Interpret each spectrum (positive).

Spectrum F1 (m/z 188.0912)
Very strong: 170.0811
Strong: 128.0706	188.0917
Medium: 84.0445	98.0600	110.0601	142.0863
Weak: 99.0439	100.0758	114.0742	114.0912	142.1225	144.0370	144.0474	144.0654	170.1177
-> Likely formula C8H13NO4 ([M+H]+, ion C8H14NO4+). RT 0.4 min.
Annotated peaks: 84.0445 C4H6NO+ | 98.0600 C5H8NO+ | 99.0439 C5H7O2+ | 100.0758 C5H10NO+ | 110.0601 C6H8NO+ | 114.0912 C6H12NO+ | 128.0706 C6H10NO2+ | 142.0863 C7H12NO2+ | 144.0654 C6H10NO3+ | 170.0811 C8H12NO3+ | 188.0917 C8H14NO4+ precursor

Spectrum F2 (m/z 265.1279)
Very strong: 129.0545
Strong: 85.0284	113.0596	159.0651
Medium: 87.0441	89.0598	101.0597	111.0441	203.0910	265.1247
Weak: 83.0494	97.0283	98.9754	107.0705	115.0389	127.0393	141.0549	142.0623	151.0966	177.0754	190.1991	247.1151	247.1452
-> Likely formula C11H20O7 ([M+H]+, ion C11H21O7+). Another ion of the same compound would help confirm this. RT 0.6 min.
Annotated peaks: 83.0494 C5H7O+ | 85.0284 C4H5O2+ | 87.0441 C4H7O2+ | 89.0598 C4H9O2+ | 97.0283 C5H5O2+ | 101.0597 C5H9O2+ | 107.0705 C4H11O3+ | 111.0441 C6H7O2+ | 113.0596 C6H9O2+ | 115.0389 C5H7O3+ | 127.0393 C6H7O3+ | 129.0545 C6H9O3+ | 141.0549 C7H9O3+ | 151.0966 C6H15O4+ | 159.0651 C7H11O4+ | 177.0754 C7H13O5+ | 203.0910 C9H15O5+

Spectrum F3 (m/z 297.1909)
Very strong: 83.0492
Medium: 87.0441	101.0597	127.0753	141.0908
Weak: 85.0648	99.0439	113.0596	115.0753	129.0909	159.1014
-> Best ion formula, uncertain: C13H29O7+. RT 2.2 min.
Annotated peaks: 83.0492 C5H7O+ | 85.0648 C5H9O+ | 87.0441 C4H7O2+ | 99.0439 C5H7O2+ | 101.0597 C5H9O2+ | 113.0596 C6H9O2+ | 115.0753 C6H11O2+ | 127.0753 C7H11O2+ | 129.0909 C7H13O2+ | 141.0908 C8H13O2+ | 159.1014 C8H15O3+

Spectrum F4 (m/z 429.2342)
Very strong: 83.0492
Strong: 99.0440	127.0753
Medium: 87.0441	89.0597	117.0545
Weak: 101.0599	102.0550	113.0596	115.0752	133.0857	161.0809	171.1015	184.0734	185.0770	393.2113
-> Likely formula C18H36O11 ([M+H]+, ion C18H37O11+). RT 2.5 min.
Annotated peaks: 83.0492 C5H7O+ | 87.0441 C4H7O2+ | 89.0597 C4H9O2+ | 99.0440 C5H7O2+ | 101.0599 C5H9O2+ | 113.0596 C6H9O2+ | 115.0752 C6H11O2+ | 117.0545 C5H9O3+ | 127.0753 C7H11O2+ | 133.0857 C6H13O3+ | 161.0809 C7H13O4+ | 171.1015 C9H15O3+ | 393.2113 C18H33O9+

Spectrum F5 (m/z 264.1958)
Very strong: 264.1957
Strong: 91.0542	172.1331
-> Likely formula C16H26NO2 ([M]+, ion C16H26NO2+). RT 2.7 min.
Annotated peaks: 91.0542 C7H7+ | 172.1331 C9H18NO2+ | 264.1957 C16H26NO2+ precursor
Ranked candidates: COC(=O)CCCCC[N+](C)(C)Cc1ccccc1 as [M]+ (in silico) (0.21) | methyl 6-[benzyl(ethyl)amino]hexanoate, CCN(CCCCCC(=O)OC)Cc1ccccc1 as [M+H]+ (0.09) | not listed (0.70)

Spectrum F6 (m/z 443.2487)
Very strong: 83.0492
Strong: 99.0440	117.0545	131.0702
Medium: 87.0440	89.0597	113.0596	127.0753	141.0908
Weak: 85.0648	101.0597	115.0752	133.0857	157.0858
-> Best ion formula, uncertain: C19H39O11+. RT 2.7 min.
Annotated peaks: 83.0492 C5H7O+ | 85.0648 C5H9O+ | 87.0440 C4H7O2+ | 89.0597 C4H9O2+ | 99.0440 C5H7O2+ | 101.0597 C5H9O2+ | 113.0596 C6H9O2+ | 115.0752 C6H11O2+ | 117.0545 C5H9O3+ | 127.0753 C7H11O2+ | 131.0702 C6H11O3+ | 133.0857 C6H13O3+ | 141.0908 C8H13O2+ | 157.0858 C8H13O3+
Ranked candidates for C19H38O11 [M+H]+: O=C(O)CCOCCOCCOCCOCCOCCOCCOCCOCCO (0.11) | not listed (0.89)

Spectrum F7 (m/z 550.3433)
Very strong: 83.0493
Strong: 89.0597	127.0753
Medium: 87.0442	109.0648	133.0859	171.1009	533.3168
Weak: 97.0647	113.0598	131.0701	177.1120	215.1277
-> Likely formula C23H48O13 ([M+NH4]+, ion C23H52NO13+). RT 2.7 min.
Annotated peaks: 83.0493 C5H7O+ | 87.0442 C4H7O2+ | 89.0597 C4H9O2+ | 97.0647 C6H9O+ | 109.0648 C7H9O+ | 113.0598 C6H9O2+ | 127.0753 C7H11O2+ | 131.0701 C6H11O3+ | 133.0859 C6H13O3+ | 171.1009 C9H15O3+ | 177.1120 C8H17O4+ | 215.1277 C11H19O4+ | 533.3168 C23H49O13+
Ranked candidates for C23H48O13 [M+NH4]+: OCCOCCOCCOCCOCCOCC(O)COCCOCCOCCOCCOCCO (in silico) (0.08) | OCCOCCOCCOCCOCCOCC(O)CC(O)COCCOCCOCCOCCO (in silico) (0.06) | not listed (0.86)

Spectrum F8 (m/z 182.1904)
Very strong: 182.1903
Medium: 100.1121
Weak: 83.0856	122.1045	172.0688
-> The ion is C12H24N+. RT 2.8 min.
Annotated peaks: 83.0856 C6H11+ | 100.1121 C6H14N+ | 182.1903 C12H24N+ precursor

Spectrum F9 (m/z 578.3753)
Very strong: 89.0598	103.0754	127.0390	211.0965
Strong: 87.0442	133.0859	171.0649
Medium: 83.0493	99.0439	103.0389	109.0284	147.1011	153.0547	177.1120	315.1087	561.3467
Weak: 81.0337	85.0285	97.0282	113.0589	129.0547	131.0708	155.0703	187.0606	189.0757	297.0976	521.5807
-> Likely formula C25H52O13 ([M+NH4]+, ion C25H56NO13+). Likely class: Organooxygen compounds. RT 3.1 min.
Annotated peaks: 81.0337 C5H5O+ | 83.0493 C5H7O+ | 85.0285 C4H5O2+ | 87.0442 C4H7O2+ | 89.0598 C4H9O2+ | 97.0282 C5H5O2+ | 99.0439 C5H7O2+ | 103.0389 C4H7O3+ | 103.0754 C5H11O2+ | 109.0284 C6H5O2+ | 113.0589 C6H9O2+ | 127.0390 C6H7O3+ | 129.0547 C6H9O3+ | 131.0708 C6H11O3+ | 133.0859 C6H13O3+ | 147.1011 C7H15O3+ | 153.0547 C8H9O3+ | 155.0703 C8H11O3+ | 171.0649 C8H11O4+ | 177.1120 C8H17O4+ | 187.0606 C8H11O5+ | 189.0757 C8H13O5+ | 211.0965 C11H15O4+ | 297.0976 C14H17O7+ | 561.3467 C25H53O13+
Ranked candidates for C25H52O13 [M+NH4]+: COCCOCCOCCOCCOCCOCCOCCOCCOCCOCCOCCOCCO (0.44) | not listed (0.56)

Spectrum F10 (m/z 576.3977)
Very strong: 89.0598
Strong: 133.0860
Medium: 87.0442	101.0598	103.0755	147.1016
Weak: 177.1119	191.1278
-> Likely formula C26H54O12 ([M+NH4]+, ion C26H58NO12+). Likely class: Organooxygen compounds. RT 3.5 min.
Annotated peaks: 87.0442 C4H7O2+ | 89.0598 C4H9O2+ | 101.0598 C5H9O2+ | 103.0755 C5H11O2+ | 133.0860 C6H13O3+ | 147.1016 C7H15O3+ | 177.1119 C8H17O4+ | 191.1278 C9H19O4+
Ranked candidates for C26H54O12 [M+NH4]+: COCCOCCOCCOCCOCCOCCOCCOCCOCCOCCOCCOC(C)C (0.21) | CCCOCCOCCOCCOCCOCCOCCOCCOCCOCCOCCOCCOC (0.09) | CCCOCCOCCOCCOCC(COCCOCCOCCOC)OCCOCCOCCOC (0.04) | not listed (0.66)

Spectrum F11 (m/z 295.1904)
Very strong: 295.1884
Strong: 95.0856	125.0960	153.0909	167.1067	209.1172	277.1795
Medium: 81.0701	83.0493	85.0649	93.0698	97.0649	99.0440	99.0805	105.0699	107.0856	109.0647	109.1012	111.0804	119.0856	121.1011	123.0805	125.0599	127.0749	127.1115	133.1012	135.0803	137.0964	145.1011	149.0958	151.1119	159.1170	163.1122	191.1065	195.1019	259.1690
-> Unknown. RT 3.5 min.

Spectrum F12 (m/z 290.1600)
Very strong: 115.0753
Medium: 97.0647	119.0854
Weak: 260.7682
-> The ion is C13H24NO6+. RT 3.5 min.
Annotated peaks: 97.0647 C6H9O+ | 115.0753 C6H11O2+ | 119.0854 C9H11+

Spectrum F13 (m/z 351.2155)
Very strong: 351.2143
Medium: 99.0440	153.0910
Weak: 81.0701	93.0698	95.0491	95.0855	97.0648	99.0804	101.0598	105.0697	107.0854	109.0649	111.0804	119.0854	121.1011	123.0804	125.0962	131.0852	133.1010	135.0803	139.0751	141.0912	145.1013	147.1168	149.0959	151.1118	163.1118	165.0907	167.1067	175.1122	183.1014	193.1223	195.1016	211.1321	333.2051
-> No confident match or formula. RT 3.6 min.

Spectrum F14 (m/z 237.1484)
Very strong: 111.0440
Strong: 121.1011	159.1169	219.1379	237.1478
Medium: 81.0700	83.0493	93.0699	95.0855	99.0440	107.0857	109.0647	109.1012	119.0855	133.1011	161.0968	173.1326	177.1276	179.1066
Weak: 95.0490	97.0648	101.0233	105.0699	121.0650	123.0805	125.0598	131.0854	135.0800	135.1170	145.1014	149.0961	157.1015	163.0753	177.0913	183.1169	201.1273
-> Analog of 7-methylidene-10-oxo-4-propan-2-ylundec-5-enoic acid (C=C(C=CC(CCC(=O)O)C(C)C)CCC(C)=O); mass difference -16.0313, -CH4. Formula C14H20O3, [M+H]+. The link is tentative. RT 3.9 min.
Annotated peaks: 81.0700 C6H9+ | 93.0699 C7H9+ | 95.0490 C6H7O+ | 95.0855 C7H11+ | 97.0648 C6H9O+ | 99.0440 C5H7O2+ | 105.0699 C8H9+ | 107.0857 C8H11+ | 109.0647 C7H9O+ | 109.1012 C8H13+ | 111.0440 C6H7O2+ | 119.0855 C9H11+ | 121.0650 C8H9O+ | 121.1011 C9H13+ | 123.0805 C8H11O+ | 125.0598 C7H9O2+ | 131.0854 C10H11+ | 133.1011 C10H13+ | 135.1170 C10H15+ | 157.1015 C12H13+ | 159.1169 C12H15+ | 161.0968 C11H13O+ | 163.0753 C10H11O2+ | 173.1326 C13H17+ | 177.1276 C12H17O+ | 179.1066 C11H15O2+ | 183.1169 C14H15+ | 201.1273 C14H17O+ | 219.1379 C14H19O2+ | 237.1478 C14H21O3+ precursor

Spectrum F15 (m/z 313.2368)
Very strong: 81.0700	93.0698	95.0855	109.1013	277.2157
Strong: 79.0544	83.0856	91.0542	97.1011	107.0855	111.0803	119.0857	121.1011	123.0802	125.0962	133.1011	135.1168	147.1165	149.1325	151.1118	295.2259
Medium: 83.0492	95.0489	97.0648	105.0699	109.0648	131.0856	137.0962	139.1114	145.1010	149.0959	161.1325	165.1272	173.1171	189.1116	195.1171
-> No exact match. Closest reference: FA 18:2;O ([M+H]+ 297.2424), shifted by +15.9949 (+O). So [M+H]+ of C18H32O4. The formula is firmer than the structure. RT 4.2 min.
Annotated peaks: 79.0544 C6H7+ | 81.0700 C6H9+ | 83.0492 C5H7O+ | 83.0856 C6H11+ | 91.0542 C7H7+ | 93.0698 C7H9+ | 95.0489 C6H7O+ | 95.0855 C7H11+ | 97.0648 C6H9O+ | 97.1011 C7H13+ | 105.0699 C8H9+ | 107.0855 C8H11+ | 109.0648 C7H9O+ | 109.1013 C8H13+ | 111.0803 C7H11O+ | 119.0857 C9H11+ | 121.1011 C9H13+ | 123.0802 C8H11O+ | 125.0962 C8H13O+ | 131.0856 C10H11+ | 133.1011 C10H13+ | 135.1168 C10H15+ | 137.0962 C9H13O+ | 139.1114 C9H15O+ | 145.1010 C11H13+ | 147.1165 C11H15+ | 149.0959 C10H13O+ | 149.1325 C11H17+ | 151.1118 C10H15O+ | 161.1325 C12H17+ | 165.1272 C11H17O+ | 189.1116 C9H17O4+ | 277.2157 C18H29O2+ | 295.2259 C18H31O3+

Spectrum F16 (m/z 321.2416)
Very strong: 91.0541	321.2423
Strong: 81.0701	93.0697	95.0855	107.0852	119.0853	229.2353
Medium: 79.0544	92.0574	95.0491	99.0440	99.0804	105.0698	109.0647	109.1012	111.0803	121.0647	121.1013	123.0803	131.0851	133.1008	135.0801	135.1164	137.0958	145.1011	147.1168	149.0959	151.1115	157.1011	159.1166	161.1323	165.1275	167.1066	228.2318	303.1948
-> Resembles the [M+H]+ spectrum of 14-(hydroxymethyl)-5,9-dimethyltetracyclo[11.2.1.0,.0,]hexadecan-5-ol (CC1(O)CCCC2(C)C1CCC13CC(CO)C(CCC12)C3, m/z 293.2475); the precursor differs by +CO. That gives C20H32O3 ([M+H]+). The formula is firmer than the structure. RT 4.2 min.
Annotated peaks: 79.0544 C6H7+ | 81.0701 C6H9+ | 91.0541 C7H7+ | 93.0697 C7H9+ | 95.0491 C6H7O+ | 95.0855 C7H11+ | 99.0440 C5H7O2+ | 99.0804 C6H11O+ | 105.0698 C8H9+ | 107.0852 C8H11+ | 109.0647 C7H9O+ | 109.1012 C8H13+ | 111.0803 C7H11O+ | 119.0853 C9H11+ | 121.0647 C8H9O+ | 121.1013 C9H13+ | 123.0803 C8H11O+ | 131.0851 C10H11+ | 133.1008 C10H13+ | 135.0801 C9H11O+ | 135.1164 C10H15+ | 137.0958 C9H13O+ | 145.1011 C11H13+ | 147.1168 C11H15+ | 149.0959 C10H13O+ | 151.1115 C10H15O+ | 157.1011 C12H13+ | 159.1166 C12H15+ | 161.1323 C12H17+ | 321.2423 C20H33O3+ precursor

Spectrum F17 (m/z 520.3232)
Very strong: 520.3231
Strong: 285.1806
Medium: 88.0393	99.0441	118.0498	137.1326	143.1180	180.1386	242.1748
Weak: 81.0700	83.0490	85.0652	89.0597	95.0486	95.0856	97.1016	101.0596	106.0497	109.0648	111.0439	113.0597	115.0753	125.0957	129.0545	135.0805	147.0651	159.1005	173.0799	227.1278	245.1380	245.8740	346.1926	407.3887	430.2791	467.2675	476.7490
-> The ion is C24H46N3O9+. Another ion of the same compound would help confirm this. RT 4.2 min.
Annotated peaks: 81.0700 C6H9+ | 83.0490 C5H7O+ | 85.0652 C5H9O+ | 88.0393 C3H6NO2+ | 89.0597 C4H9O2+ | 95.0486 C6H7O+ | 95.0856 C7H11+ | 97.1016 C7H13+ | 99.0441 C5H7O2+ | 101.0596 C5H9O2+ | 106.0497 C3H8NO3+ | 109.0648 C7H9O+ | 111.0439 C6H7O2+ | 113.0597 C6H9O2+ | 115.0753 C6H11O2+ | 118.0498 C4H8NO3+ | 125.0957 C8H13O+ | 129.0545 C6H9O3+ | 135.0805 C9H11O+ | 137.1326 C10H17+ | 143.1180 C7H15N2O+ | 147.0651 C6H11O4+ | 173.0799 C8H13O4+ | 180.1386 C11H18NO+ | 227.1278 C12H19O4+ | 242.1748 C13H24NO3+ | 245.1380 C12H21O5+ | 285.1806 C14H25N2O4+ | 430.2791 C22H40NO7+ | 520.3231 C24H46N3O9+ precursor

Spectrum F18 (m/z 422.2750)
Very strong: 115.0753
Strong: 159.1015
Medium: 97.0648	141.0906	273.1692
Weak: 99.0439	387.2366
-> Likely formula C20H36O8 ([M+NH4]+, ion C20H40NO8+). RT 4.3 min.
Annotated peaks: 97.0648 C6H9O+ | 99.0439 C5H7O2+ | 115.0753 C6H11O2+ | 141.0906 C8H13O2+ | 159.1015 C8H15O3+ | 273.1692 C14H25O5+ | 387.2366 C20H35O7+
Ranked candidates for C20H36O8 [M+NH4]+: O=C(CCCCCOC(=O)CCCCCOC(=O)CCCCCO)OCCO (0.14) | O=C(CCCCCO)OCCCCCC(=O)OCCOC(=O)CCCCCO (in silico) (0.05) | not listed (0.81)

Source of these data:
Species named by the depositors: Homo sapiens
Acquired on: Q Exactive
Study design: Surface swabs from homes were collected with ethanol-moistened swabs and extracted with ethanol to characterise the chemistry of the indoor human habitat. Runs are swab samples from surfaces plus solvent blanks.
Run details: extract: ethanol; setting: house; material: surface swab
Dataset: Homechem LCMS data
Accession: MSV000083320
